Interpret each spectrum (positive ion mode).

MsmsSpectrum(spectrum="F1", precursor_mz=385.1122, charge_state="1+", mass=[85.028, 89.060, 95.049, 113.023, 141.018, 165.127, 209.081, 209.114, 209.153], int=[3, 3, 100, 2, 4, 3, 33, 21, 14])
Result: C17H21O10+; most likely C17H20O10 as [M+H]+. No structure assigned. Retention time: 10.6 min.
Peaks: 95.049: C6H7O+; 141.018: C6H5O4+; 209.081: C11H13O4+ (loss of C6H8O6)

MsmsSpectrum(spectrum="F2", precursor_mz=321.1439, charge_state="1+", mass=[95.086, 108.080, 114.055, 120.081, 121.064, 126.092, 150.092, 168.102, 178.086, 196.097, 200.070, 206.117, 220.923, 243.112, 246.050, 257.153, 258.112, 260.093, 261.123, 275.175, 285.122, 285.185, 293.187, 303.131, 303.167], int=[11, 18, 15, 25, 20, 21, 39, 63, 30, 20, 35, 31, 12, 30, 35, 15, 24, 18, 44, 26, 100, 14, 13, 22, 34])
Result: Composition C16H21N2O5+; not identified further. Retention time: 10.6 min.
Peaks: 95.086: C7H11+; 108.080: C7H10N+; 114.055: C5H8NO2+; 120.081: C8H10N+; 121.064: C8H9O+; 126.092: C7H12NO+ (loss of C9H9NO4); 150.092: C9H12NO+ (loss of C7H9NO4); 168.102: C9H14NO2+ (loss of C7H7NO3); 178.086: C10H12NO2+ (loss of C6H9NO3); 196.097: C10H14NO3+ (loss of C6H7NO2); 200.070: C12H10NO2+ (loss of C4H11NO3); 206.117: C12H16NO2+ (loss of C4H5NO3); 243.112: C14H15N2O2+ (loss of C2H6O3); 258.112: C15H16NO3+ (loss of CH5NO2); 261.123: C14H17N2O3+ (loss of C2H4O2); 285.122: C16H17N2O3+ (loss of 2 H2O)

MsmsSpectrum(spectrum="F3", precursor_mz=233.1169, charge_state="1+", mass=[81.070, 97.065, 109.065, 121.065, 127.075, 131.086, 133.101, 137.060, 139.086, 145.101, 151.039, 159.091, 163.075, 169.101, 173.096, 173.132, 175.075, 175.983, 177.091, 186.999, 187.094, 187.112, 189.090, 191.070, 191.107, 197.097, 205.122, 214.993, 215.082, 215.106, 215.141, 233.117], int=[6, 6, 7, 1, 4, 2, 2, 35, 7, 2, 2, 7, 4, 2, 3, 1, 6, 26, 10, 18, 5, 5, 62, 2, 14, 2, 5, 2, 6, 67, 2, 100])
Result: Composition C14H17O3+; not identified further. Retention time: 10.6 min.
Peaks: 81.070: C6H9+ (loss of C8H8O3); 97.065: C6H9O+ (loss of C8H8O2); 109.065: C7H9O+ (loss of C7H8O2); 127.075: C7H11O2+ (loss of C7H6O); 137.060: C8H9O2+ (loss of C6H8O); 163.075: C10H11O2+ (loss of C4H6O); 173.096: C12H13O+ (loss of C2H4O2); 175.075: C11H11O2+ (loss of C3H6O); 177.091: C11H13O2+ (loss of C3H4O); 187.112: C13H15O+ (loss of CH2O2); 189.090: C12H13O2+ (loss of C2H4O); 191.107: C12H15O2+ (loss of C2H2O); 205.122: C13H17O2+ (loss of CO); 215.106: C14H15O2+ (loss of H2O); 233.117: C14H17O3+ precursor

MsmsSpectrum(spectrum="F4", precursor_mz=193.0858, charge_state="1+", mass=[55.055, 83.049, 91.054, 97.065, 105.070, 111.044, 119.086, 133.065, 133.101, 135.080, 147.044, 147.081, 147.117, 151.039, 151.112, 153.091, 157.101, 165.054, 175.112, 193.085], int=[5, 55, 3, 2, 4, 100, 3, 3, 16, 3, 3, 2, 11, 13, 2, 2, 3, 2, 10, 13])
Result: Composition C11H13O3+; not identified further. Retention time: 10.6 min.
Peaks: 55.055: C4H7+ (loss of C7H6O3); 83.049: C5H7O+ (loss of C6H6O2); 105.070: C8H9+ (loss of C3H4O3); 111.044: C6H7O2+ (loss of C5H6O); 151.039: C8H7O3+ (loss of C3H6); 193.085: C11H13O3+ precursor

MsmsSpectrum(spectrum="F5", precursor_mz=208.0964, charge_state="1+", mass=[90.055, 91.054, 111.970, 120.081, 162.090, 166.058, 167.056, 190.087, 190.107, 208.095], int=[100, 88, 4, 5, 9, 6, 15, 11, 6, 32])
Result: C11H14NO3+; most likely C11H13NO3 as [M+H]+. No structure assigned. Retention time: 10.6 min.
Peaks: 90.055: C3H8NO2+ (loss of C8H6O); 91.054: C7H7+ (loss of C4H7NO3); 120.081: C8H10N+ (loss of C3H4O3); 162.090: C10H12NO+ (loss of CH2O2); 190.087: C11H12NO2+ (loss of H2O); 208.095: C11H14NO3+ precursor
Possible structures for C11H13NO3 [M+H]+ (probability): phenylacetylalanine, CC(NC(=O)Cc1ccccc1)C(=O)O (0.20); not listed (0.80)

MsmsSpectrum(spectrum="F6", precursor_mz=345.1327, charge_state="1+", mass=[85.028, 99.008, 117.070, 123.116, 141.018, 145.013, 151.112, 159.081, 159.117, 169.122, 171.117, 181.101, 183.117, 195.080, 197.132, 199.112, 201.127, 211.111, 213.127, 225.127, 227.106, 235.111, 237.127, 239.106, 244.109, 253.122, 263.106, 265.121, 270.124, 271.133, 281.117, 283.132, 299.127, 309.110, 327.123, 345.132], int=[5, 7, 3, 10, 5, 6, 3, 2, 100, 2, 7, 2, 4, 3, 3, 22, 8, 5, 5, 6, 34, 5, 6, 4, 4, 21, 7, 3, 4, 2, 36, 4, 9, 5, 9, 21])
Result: Composition C19H21O6+; not identified further. Retention time: 10.7 min.
Peaks: 85.028: C4H5O2+; 99.008: C4H3O3+; 123.116: C9H15+; 141.018: C6H5O4+; 145.013: C5H5O5+; 159.117: C12H15+ (loss of C7H6O6); 171.117: C13H15+ (loss of C6H6O6); 183.117: C14H15+ (loss of C5H6O6); 199.112: C14H15O+ (loss of C5H6O5); 201.127: C14H17O+ (loss of C5H4O5); 211.111: C15H15O+ (loss of C4H6O5); 213.127: C15H17O+ (loss of C4H4O5); 225.127: C16H17O+ (loss of C3H4O5); 227.106: C15H15O2+ (loss of C4H6O4); 235.111: C17H15O+ (loss of C2H6O5); 237.127: C17H17O+ (loss of C2H4O5); 253.122: C17H17O2+ (loss of C2H4O4); 263.106: C18H15O2+ (loss of CH6O4); 281.117: C18H17O3+ (loss of CH2O2 + H2O); 283.132: C18H19O3+ (loss of CH2O3); 299.127: C18H19O4+ (loss of CH2O2); 327.123: C19H19O5+ (loss of H2O); 345.132: C19H21O6+ precursor

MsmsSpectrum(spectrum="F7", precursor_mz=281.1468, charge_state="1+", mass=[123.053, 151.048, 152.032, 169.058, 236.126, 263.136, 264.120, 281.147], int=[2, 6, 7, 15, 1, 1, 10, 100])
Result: [M+Na]+ of C12H22N2O4: Gln-C7:0, CCCCCCC(=O)NC(CCC(N)=O)C(=O)O, or an isomer much like it. Retention time: 10.7 min.
Peaks: 123.053: C4H8N2NaO+ (loss of C8H14O3); 151.048: C5H8N2NaO2+ (loss of C7H14O2); 152.032: C5H7NNaO3+ (loss of C7H15NO); 169.058: C5H10N2NaO3+ (loss of C7H12O); 236.126: C11H19NNaO3+ (loss of CH3NO); 263.136: C12H20N2NaO3+ (loss of H2O); 264.120: C12H19NNaO4+ (loss of NH3); 281.147: C12H22N2NaO4+ precursor
Possible structures for C12H22N2O4 [M+Na]+ (probability): Gln-C7:0, CCCCCCC(=O)NC(CCC(N)=O)C(=O)O (0.37); not listed (0.63)

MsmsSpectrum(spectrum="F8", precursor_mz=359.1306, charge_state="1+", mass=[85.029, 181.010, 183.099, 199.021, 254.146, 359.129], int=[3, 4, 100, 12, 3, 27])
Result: C14H24NaO9+; most likely C14H24O9 as [M+Na]+. No structure assigned. Retention time: 10.7 min.
Peaks: 183.099: C8H16NaO3+ (loss of C6H8O6); 199.021: C6H8NaO6+ (loss of C8H16O3); 359.129: C14H24NaO9+ precursor

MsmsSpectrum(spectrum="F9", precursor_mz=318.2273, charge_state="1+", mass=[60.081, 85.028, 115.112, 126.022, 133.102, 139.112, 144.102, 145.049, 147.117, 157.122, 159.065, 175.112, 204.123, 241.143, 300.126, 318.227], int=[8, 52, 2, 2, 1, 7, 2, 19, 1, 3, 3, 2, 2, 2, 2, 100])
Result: [M+H]+ of CAR 9:0;O, C16H31NO5 (rule-based lipid annotation). Retention time: 10.7 min.
Peaks: 60.081: C3H10N+; 85.028: C4H5O2+; 115.112: C7H15O+; 139.112: C9H15O+ (loss of C7H17NO4); 145.049: C6H9O4+ (loss of C10H23NO); 157.122: C9H17O2+ (loss of C7H15NO3); 159.065: C7H11O4+ (loss of C9H21NO); 204.123: C9H18NO4+ (loss of C7H14O); 241.143: C13H21O4+ (loss of C3H11NO); 318.227: C16H32NO5+ precursor

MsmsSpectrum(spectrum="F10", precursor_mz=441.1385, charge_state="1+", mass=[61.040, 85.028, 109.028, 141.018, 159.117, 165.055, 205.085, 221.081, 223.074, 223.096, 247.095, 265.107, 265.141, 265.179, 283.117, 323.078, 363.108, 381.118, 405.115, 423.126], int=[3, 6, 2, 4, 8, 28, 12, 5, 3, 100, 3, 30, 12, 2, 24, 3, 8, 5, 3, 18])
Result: Composition C20H25O11+; not identified further. Retention time: 10.7 min.
Peaks: 85.028: C4H5O2+; 141.018: C6H5O4+; 159.117: C12H15+; 165.055: C9H9O3+; 205.085: C12H13O3+; 221.081: C12H13O4+; 223.096: C12H15O4+; 265.107: C14H17O5+ (loss of C6H8O6); 283.117: C14H19O6+ (loss of C6H6O5); 363.108: C18H19O8+ (loss of C2H6O3); 381.118: C18H21O9+ (loss of C2H4O2)

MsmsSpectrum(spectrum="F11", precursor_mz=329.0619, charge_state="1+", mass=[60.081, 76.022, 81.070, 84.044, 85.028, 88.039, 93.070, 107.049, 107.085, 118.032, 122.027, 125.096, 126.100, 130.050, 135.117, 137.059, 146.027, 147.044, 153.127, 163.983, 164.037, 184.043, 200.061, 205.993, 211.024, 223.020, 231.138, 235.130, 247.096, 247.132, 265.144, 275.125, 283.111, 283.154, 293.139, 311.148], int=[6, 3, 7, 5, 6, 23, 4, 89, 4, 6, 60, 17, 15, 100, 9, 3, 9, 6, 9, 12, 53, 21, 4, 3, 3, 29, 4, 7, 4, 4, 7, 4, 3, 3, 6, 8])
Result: C13H17N2O4S2+; most likely C13H16N2O4S2 as [M+H]+. No structure assigned. Retention time: 10.7 min.
Peaks: 60.081: C3H10N+; 81.070: C6H9+; 84.044: C4H6NO+; 85.028: C4H5O2+; 88.039: C3H6NO2+; 107.049: C7H7O+; 118.032: C4H8NOS+; 122.027: C3H8NO2S+; 125.096: C8H13O+; 130.050: C5H8NO3+ (loss of C8H9NOS2); 135.117: C10H15+ (loss of C3H2N2O4S2); 146.027: C5H8NO2S+ (loss of C8H9NO2S); 147.044: C9H7O2+ (loss of C4H10N2O2S2); 153.127: C10H17O+ (loss of C3N2O3S2); 163.983: C4H6NO2S2+ (loss of C9H11NO2); 164.037: C5H10NO3S+ (loss of C8H7NOS); 184.043: C8H10NO2S+ (loss of C5H7NO2S); 223.020: C6H11N2O3S2+ (loss of C7H6O)

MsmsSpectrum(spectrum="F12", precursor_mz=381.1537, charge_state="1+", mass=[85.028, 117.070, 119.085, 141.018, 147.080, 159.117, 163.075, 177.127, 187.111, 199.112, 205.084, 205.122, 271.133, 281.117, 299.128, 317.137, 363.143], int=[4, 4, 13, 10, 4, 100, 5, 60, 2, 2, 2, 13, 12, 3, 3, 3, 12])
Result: Composition C19H25O8+; not identified further. Retention time: 10.7 min.
Peaks: 85.028: C4H5O2+; 119.085: C9H11+; 141.018: C6H5O4+; 159.117: C12H15+; 163.075: C10H11O2+; 177.127: C12H17O+; 205.122: C13H17O2+ (loss of C6H8O6); 271.133: C17H19O3+ (loss of C2H6O5); 363.143: C19H23O7+ (loss of H2O)

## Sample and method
Organism or sample type: Homo sapiens
Run details: treatment: nonsmokers; method: LC-MS/MS positive, data-dependent MS2 setting IE1; material: urine
Study: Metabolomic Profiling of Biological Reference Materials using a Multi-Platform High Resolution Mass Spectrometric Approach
